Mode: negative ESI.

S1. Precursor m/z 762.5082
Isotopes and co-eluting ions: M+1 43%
(75.011; 59),(140.011; 69) [C2H7NO4P-],(168.036; 65),(255.233; 742) [C16H31O2-],(283.243; 415) [C21H31-],(327.233; 1000) [C22H31O2-],(452.279; 213) [C28H38NO4-],(683.018; 58),(748.548; 72),(762.506; 536) [C43H73NO8P- (precursor)]
-> Head-group and chain ions give phosphatidylethanolamine: PE 16:0_22:6, C43H74NO8P, [M-H]-. RT 17.3 min. Collision energy 25.

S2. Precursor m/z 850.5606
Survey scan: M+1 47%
(228.907; 101),(255.232; 636) [C16H31O2-],(283.242; 364),(301.227; 71),(327.233; 1000) [C22H31O2-],(480.308; 116) [C27H44O7-•],(526.698; 70),(558.336; 69) [C32H49NO5P-],(711.476; 80),(790.540; 804) [C45H77NO8P-]
-> Level 3: PC 16:0_22:6 | C46H80NO8P | [M+HCOO]-. Chain lengths come from the fragments; sn-positions and double-bond positions are open. RT 17.3 min. Collision energy 25.

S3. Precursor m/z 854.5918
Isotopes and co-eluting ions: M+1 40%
(82.942; 64),(91.887; 60),(283.264; 279) [C18H35O2-],(301.206; 95),(303.233; 1000) [C20H31O2-],(372.990; 83),(431.928; 77),(508.341; 102) [C25H51NO7P-],(794.567; 563)
-> Lipid: PC 18:0_20:4 (C46H84NO8P, [M+HCOO]-). RT 17.3 min. Collision energy 25.

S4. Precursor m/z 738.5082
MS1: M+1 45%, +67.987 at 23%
(255.233; 382) [C16H31O2-],(301.224; 275),(303.233; 1000) [C20H31O2-],(738.509; 311) [C41H73NO8P- (precursor)]
-> Likely formula C41H74NO8P ([M-H]-, ion C41H73NO8P-). Class: Glycerophospholipids. (p = 1.00). RT 17.3 min. Collision energy 25.

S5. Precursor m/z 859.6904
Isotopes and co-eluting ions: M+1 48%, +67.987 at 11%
(78.958; 50),(121.122; 52),(168.043; 84) [C4H11NO4P-],(301.230; 173),(747.986; 61),(748.926; 64),(799.670; 1000) [C46H92N2O6P-]
-> [M+HCOO]- of SM 42:1;O2, C47H95N2O6P (rule-based lipid annotation). Only the total of carbons and double bonds is known. RT 17.3 min. Collision energy 25.

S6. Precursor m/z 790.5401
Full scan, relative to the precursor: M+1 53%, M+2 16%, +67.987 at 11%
(136.073; 85),(168.046; 83) [C11H6NO-],(229.197; 87),(283.237; 151),(283.265; 467) [C18H35O2-],(301.213; 404),(327.232; 1000) [C22H31O2-],(480.311; 204) [C30H42NO4-],(686.396; 84),(790.542; 383) [C45H77NO8P- (precursor)]
-> Likely formula C45H78NO8P ([M-H]-, ion C45H77NO8P-). Class: Glycerophospholipids. (p = 0.92). RT 17.4 min. Collision energy 25.

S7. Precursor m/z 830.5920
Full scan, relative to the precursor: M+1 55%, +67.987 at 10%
(105.141; 85),(114.000; 68),(231.262; 72),(279.232; 1000) [C18H31O2-],(281.249; 96) [C18H33O2-],(283.265; 360),(301.218; 77),(327.232; 125),(770.569; 768) [C43H81NO8P-],(778.559; 76) [C41H81NO10P-]
-> PC 18:0_18:2, C44H84NO8P, [M+HCOO]-; phosphatidylcholine by its class-specific fragments. RT 17.4 min. Collision energy 25.

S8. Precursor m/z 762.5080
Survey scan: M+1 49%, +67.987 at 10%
(93.941; 57),(111.933; 58),(140.010; 64),(255.233; 722) [C16H31O2-],(283.242; 399) [C21H31-],(301.225; 347),(327.233; 1000) [C22H31O2-],(452.279; 191) [C21H43NO7P-],(751.544; 64),(762.507; 510) [C43H73NO8P- (precursor)]
-> Lipid: PE 16:0_22:6 (C43H74NO8P, [M-H]-). Double-bond positions are not determined. RT 17.5 min. Collision energy 25.

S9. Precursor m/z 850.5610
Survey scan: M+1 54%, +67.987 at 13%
(229.195; 72) [C17H25-],(255.233; 698) [C16H31O2-],(279.231; 65),(283.242; 395),(301.209; 124),(303.232; 83) [C20H31O2-],(327.233; 1000) [C22H31O2-],(480.311; 201) [C30H42NO4-],(692.925; 68),(790.539; 964) [C45H77NO8P-]
-> [M+HCOO]- of PC 16:0_22:6, C46H80NO8P (rule-based lipid annotation). RT 17.5 min. Collision energy 25.

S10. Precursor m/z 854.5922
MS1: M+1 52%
(144.894; 83),(165.167; 61),(168.045; 66) [C11H6NO-],(192.228; 69),(283.264; 383) [C18H35O2-],(303.233; 1000) [C20H31O2-],(508.340; 110) [C25H51NO7P-],(794.572; 914) [C45H81NO8P-]
-> Fragments are those of a phosphatidylcholine. Mass fits PC 18:0_20:4, C46H84NO8P, as [M+HCOO]-. RT 17.5 min. Collision energy 25.

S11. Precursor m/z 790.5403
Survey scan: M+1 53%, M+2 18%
(195.851; 75),(255.233; 93) [C16H31O2-],(283.237; 144),(283.264; 491) [C18H35O2-],(301.237; 338),(327.232; 1000) [C22H31O2-],(480.309; 244) [C23H47NO7P-],(547.444; 91),(790.538; 526) [C45H77NO8P- (precursor)]
-> Likely formula C45H78NO8P ([M-H]-, ion C45H77NO8P-). Class: Glycerophospholipids. (p = 0.96). RT 17.5 min. Collision energy 25.

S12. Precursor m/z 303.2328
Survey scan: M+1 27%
(109.128; 46),(259.243; 136) [C19H31-],(301.231; 68),(303.233; 1000)
-> The ion is C20H31O2-. Possibly formed in the source. (p = 0.93). RT 17.5 min. Collision energy 25.

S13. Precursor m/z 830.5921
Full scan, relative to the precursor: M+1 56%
(231.982; 97),(255.235; 123),(279.233; 1000) [C18H31O2-],(283.265; 297) [C18H35O2-],(327.233; 150) [C22H31O2-],(635.269; 82),(718.787; 83),(725.519; 83),(762.504; 124),(770.566; 610)
-> [M+HCOO]- of PC 18:0_18:2, C44H84NO8P (rule-based lipid annotation). RT 17.5 min. Collision energy 25.

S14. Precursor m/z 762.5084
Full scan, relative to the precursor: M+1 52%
(144.896; 103),(255.233; 941) [C16H31O2-],(283.242; 508) [C21H31-],(285.769; 71),(301.214; 216),(327.233; 1000) [C22H31O2-],(452.280; 127) [C28H38NO4-],(762.507; 542) [C43H73NO8P- (precursor)]
-> Likely formula C43H74NO8P ([M-H]-, ion C43H73NO8P-). (p = 1.00). RT 17.6 min. Collision energy 25.

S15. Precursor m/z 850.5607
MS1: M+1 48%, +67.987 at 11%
(168.049; 90),(255.233; 610) [C16H31O2-],(283.244; 340),(301.218; 279),(327.233; 923) [C22H31O2-],(480.310; 138),(790.538; 1000) [C45H77NO8P-]
-> Level 3: PC 16:0_22:6 | C46H80NO8P | [M+HCOO]-. RT 17.6 min. Collision energy 25.

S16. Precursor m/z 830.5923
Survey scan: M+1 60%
(129.147; 76),(279.232; 1000) [C18H31O2-],(281.246; 83),(283.265; 429) [C18H35O2-],(327.233; 133) [C22H31O2-],(371.763; 99),(442.685; 82),(657.998; 79),(762.511; 190),(770.565; 624)
-> Fragments are those of a phosphatidylcholine. Mass fits PC 18:0_18:2, C44H84NO8P, as [M+HCOO]-. RT 17.7 min. Collision energy 25.

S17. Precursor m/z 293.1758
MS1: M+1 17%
(193.159; 164) [C13H21O-],(208.064; 112),(220.146; 169) [C14H20O2-•],(221.154; 737) [C14H21O2-],(229.950; 24),(236.105; 1000) [C13H16O4-•],(236.133; 33),(249.186; 107) [C16H25O2-],(293.177; 604) [C17H25O4- (precursor)]
-> The ion is C17H25O4-. (p = 1.00). RT 17.7 min. Collision energy 25.

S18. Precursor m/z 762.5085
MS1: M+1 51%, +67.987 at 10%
(140.011; 67) [C2H7NO4P-],(229.195; 77) [C17H25-],(255.233; 759) [C16H31O2-],(283.243; 378) [C21H31-],(301.207; 265),(301.248; 85),(327.232; 1000) [C22H31O2-],(452.280; 134) [C28H38NO4-],(502.751; 59),(762.508; 478) [C43H73NO8P- (precursor)]
-> Head-group and chain ions give phosphatidylethanolamine: PE 16:0_22:6, C43H74NO8P, [M-H]-. Co-elutes with S16, which gives this ion as a fragment: possibly formed in the source. RT 17.7 min. Collision energy 25.

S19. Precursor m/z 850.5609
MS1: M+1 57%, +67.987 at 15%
(168.042; 108) [C4H11NO4P-],(255.232; 576) [C16H31O2-],(283.243; 353) [C21H31-],(301.237; 267),(327.233; 990) [C22H31O2-],(480.310; 216) [C23H47NO7P-],(680.589; 93),(688.876; 86),(736.887; 98),(790.541; 1000)
-> Head-group and chain ions give phosphatidylcholine: PC 16:0_22:6, C46H80NO8P, [M+HCOO]-. Double-bond positions are not determined. RT 17.7 min. Collision energy 25.

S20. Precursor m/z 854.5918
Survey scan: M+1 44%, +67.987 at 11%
(280.990; 89),(283.264; 281) [C18H35O2-],(301.206; 109),(301.244; 86),(303.233; 1000) [C20H31O2-],(393.357; 86),(794.568; 647) [C45H81NO8P-]
-> [M+HCOO]- of PC 18:0_20:4, C46H84NO8P (rule-based lipid annotation). RT 17.7 min. Collision energy 25.

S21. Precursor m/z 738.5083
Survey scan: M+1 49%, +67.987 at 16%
(110.945; 149),(255.232; 451) [C16H31O2-],(279.230; 192),(301.217; 157) [C20H29O2-],(303.232; 1000) [C20H31O2-],(388.926; 104),(738.507; 321) [C41H73NO8P- (precursor)]
-> Likely formula C41H74NO8P ([M-H]-, ion C41H73NO8P-). Class: Glycerophospholipids. (p = 0.97). RT 17.7 min. Collision energy 25.

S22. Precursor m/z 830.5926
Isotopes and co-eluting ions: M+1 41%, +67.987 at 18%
(168.043; 85) [C4H11NO4P-],(255.232; 118),(262.706; 76),(279.233; 1000) [C18H31O2-],(281.250; 176),(283.264; 251) [C18H35O2-],(301.221; 233),(327.231; 94),(762.505; 146),(770.564; 547)
-> Likely formula C44H84NO8P ([M+HCOO]-, ion C45H85NO10P-). Class: Glycerophospholipids. (p = 0.96). RT 17.8 min. Collision energy 25.

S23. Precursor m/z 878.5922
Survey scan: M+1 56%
(75.110; 275),(110.941; 429),(119.881; 262),(157.046; 245),(283.265; 573),(301.213; 1000),(327.233; 804) [C22H31O2-],(682.359; 308),(818.573; 779)
-> Head-group and chain ions give phosphatidylcholine: PC 18:0_22:6, C48H84NO8P, [M+HCOO]-. RT 17.8 min. Collision energy 25.

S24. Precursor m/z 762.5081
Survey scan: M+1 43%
(196.038; 71) [C5H11NO5P-],(229.195; 69) [C17H25-],(255.233; 734) [C16H31O2-],(283.243; 397) [C21H31-],(301.200; 133),(301.240; 156) [C20H31NO-•],(327.233; 1000) [C22H31O2-],(363.321; 73),(452.277; 215) [C21H43NO7P-],(762.503; 491) [C43H73NO8P- (precursor)]
-> Level 3: PE 16:0_22:6 | C43H74NO8P | [M-H]-. RT 17.8 min. Collision energy 25.

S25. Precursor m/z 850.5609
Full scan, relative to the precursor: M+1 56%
(255.233; 636) [C16H31O2-],(283.242; 279) [C21H31-],(301.229; 284),(327.233; 1000) [C22H31O2-],(363.054; 97),(462.300; 96) [C30H40NO3-],(480.304; 185),(790.541; 935),(807.955; 85),(843.307; 93)
-> [M+HCOO]- of PC 16:0_22:6, C46H80NO8P (rule-based lipid annotation). RT 17.8 min. Collision energy 25.

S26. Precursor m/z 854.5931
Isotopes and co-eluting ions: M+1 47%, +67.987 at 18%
(265.043; 91),(283.264; 462) [C18H35O2-],(303.233; 1000) [C20H31O2-],(318.982; 75),(340.327; 85),(454.536; 95),(584.374; 85),(794.570; 654) [C45H81NO8P-]
-> Level 3: PC 18:0_20:4 | C46H84NO8P | [M+HCOO]-. Chain lengths come from the fragments; sn-positions and double-bond positions are open. RT 17.8 min. Collision energy 25.

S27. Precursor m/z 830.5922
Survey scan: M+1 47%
(205.948; 69),(216.047; 71),(279.232; 1000) [C18H31O2-],(280.066; 72),(283.264; 258) [C18H35O2-],(301.226; 190),(327.231; 150) [C15H36O5P-],(762.509; 105),(770.567; 740),(793.096; 72)
-> Fragments are those of a phosphatidylcholine. Mass fits PC 18:0_18:2, C44H84NO8P, as [M+HCOO]-. RT 17.9 min. Collision energy 25.

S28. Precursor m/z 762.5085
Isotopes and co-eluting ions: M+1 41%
(140.010; 68),(229.788; 85),(255.232; 865) [C16H31O2-],(283.243; 514) [C21H31-],(301.215; 100),(327.232; 1000) [C22H31O2-],(452.279; 203) [C21H43NO7P-],(762.509; 591) [C43H73NO8P- (precursor)]
-> Head-group and chain ions give phosphatidylethanolamine: PE 16:0_22:6, C43H74NO8P, [M-H]-. RT 17.9 min. Collision energy 25.

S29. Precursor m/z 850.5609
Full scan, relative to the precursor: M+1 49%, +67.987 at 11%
(110.944; 112),(255.232; 620) [C16H31O2-],(283.243; 333) [C21H31-],(301.217; 297) [C20H29O2-],(303.229; 97),(327.233; 1000) [C22H31O2-],(385.228; 96),(480.307; 180) [C27H44O7-•],(790.542; 879),(800.682; 102)
-> PC 16:0_22:6, C46H80NO8P, [M+HCOO]-; phosphatidylcholine by its class-specific fragments. RT 17.9 min. Collision energy 25.

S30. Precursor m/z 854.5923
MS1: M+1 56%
(162.812; 88),(227.071; 178) [C14H11O3-],(227.095; 113) [C14H13NO2-•],(283.263; 327) [C18H35O2-],(301.204; 98),(301.236; 107),(303.232; 1000) [C20H31O2-],(304.694; 89),(354.969; 96),(794.570; 570) [C45H81NO8P-]
-> PC 18:0_20:4, C46H84NO8P, [M+HCOO]-; phosphatidylcholine by its class-specific fragments. RT 17.9 min. Collision energy 25.

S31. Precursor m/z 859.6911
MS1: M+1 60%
(168.043; 133) [C4H11NO4P-],(301.240; 183) [C20H31NO-•],(477.887; 75),(760.344; 79),(799.673; 1000),(811.114; 83)
-> sphingomyelin; SM 42:1;O2; C47H95N2O6P; [M+HCOO]-. RT 18.0 min. Collision energy 25.

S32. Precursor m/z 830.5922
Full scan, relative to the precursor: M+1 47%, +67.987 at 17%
(134.875; 75),(255.232; 98) [C16H31O2-],(279.232; 1000) [C18H31O2-],(283.265; 315),(301.206; 141),(327.232; 156) [C22H31O2-],(422.781; 76),(644.047; 77),(762.507; 160),(770.574; 632)
-> Head-group and chain ions give phosphatidylcholine: PC 18:0_18:2, C44H84NO8P, [M+HCOO]-. RT 18.0 min. Collision energy 25.

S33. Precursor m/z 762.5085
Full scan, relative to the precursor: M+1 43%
(140.011; 75),(182.896; 42),(229.776; 54),(255.233; 771) [C16H31O2-],(283.243; 352) [C21H31-],(327.233; 1000) [C22H31O2-],(452.278; 200) [C21H43NO7P-],(762.511; 514) [C43H73NO8P- (precursor)]
-> Fragments are those of a phosphatidylethanolamine. Mass fits PE 16:0_22:6, C43H74NO8P, as [M-H]-. Co-elutes with S32, which gives this ion as a fragment: possibly formed in the source. RT 18.0 min. Collision energy 25.

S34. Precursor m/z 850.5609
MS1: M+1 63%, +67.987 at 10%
(75.050; 77),(168.042; 122) [C4H11NO4P-],(197.214; 72),(255.233; 675) [C16H31O2-],(283.243; 237) [C21H31-],(301.207; 149),(303.231; 127),(327.233; 1000) [C22H31O2-],(480.307; 176) [C27H44O7-•],(790.538; 947) [C45H77NO8P-]
-> [M+HCOO]- of PC 16:0_22:6, C46H80NO8P (rule-based lipid annotation). RT 18.0 min. Collision energy 25.

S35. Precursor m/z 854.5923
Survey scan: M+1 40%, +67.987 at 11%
(227.074; 207) [C17H9N-•],(283.265; 447),(301.208; 167),(303.232; 1000) [C20H31O2-],(460.088; 101),(794.574; 579),(815.802; 117)
-> Fragments are those of a phosphatidylcholine. Mass fits PC 18:0_20:4, C46H84NO8P, as [M+HCOO]-. RT 18.1 min. Collision energy 25.

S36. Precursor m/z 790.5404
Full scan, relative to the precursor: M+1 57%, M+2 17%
(235.194; 87),(236.164; 108),(283.237; 187),(283.271; 425),(308.690; 91),(323.271; 96) [C17H40O3P-],(327.234; 1000),(480.310; 152),(778.674; 90),(790.541; 555) [C45H77NO8P- (precursor)]
-> Likely formula C45H78NO8P ([M-H]-, ion C45H77NO8P-). Class: Glycerophospholipids. (p = 0.96). RT 18.1 min. Collision energy 25.

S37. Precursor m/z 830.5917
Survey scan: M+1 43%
(92.949; 110),(279.233; 1000) [C18H31O2-],(283.264; 380) [C18H35O2-],(301.227; 258),(327.230; 124) [C15H36O5P-],(703.421; 103),(713.866; 133),(762.501; 114),(770.572; 639)
-> Lipid: PC 18:0_18:2 (C44H84NO8P, [M+HCOO]-). RT 18.1 min. Collision energy 25.

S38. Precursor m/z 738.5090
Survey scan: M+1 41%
(255.233; 460) [C16H31O2-],(279.234; 137),(301.211; 132),(301.245; 97),(303.233; 1000) [C20H31O2-],(587.018; 90),(599.980; 78),(738.510; 272) [C41H73NO8P- (precursor)]
-> Likely formula C41H74NO8P ([M-H]-, ion C41H73NO8P-). Class: Glycerophospholipids. (p = 0.97). RT 18.1 min. Collision energy 25.

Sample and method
Sample origin: Mus musculus
Mass spectrometer: Thermo Q Exactive Plus Orbitrap
Preparation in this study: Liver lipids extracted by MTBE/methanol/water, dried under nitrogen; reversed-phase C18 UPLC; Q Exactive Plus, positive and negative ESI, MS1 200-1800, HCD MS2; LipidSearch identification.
Genotype: wild type
Material: liver
Method: negative mode, reversed phase C18
Treatment: 24 h fasting, no NAC
Run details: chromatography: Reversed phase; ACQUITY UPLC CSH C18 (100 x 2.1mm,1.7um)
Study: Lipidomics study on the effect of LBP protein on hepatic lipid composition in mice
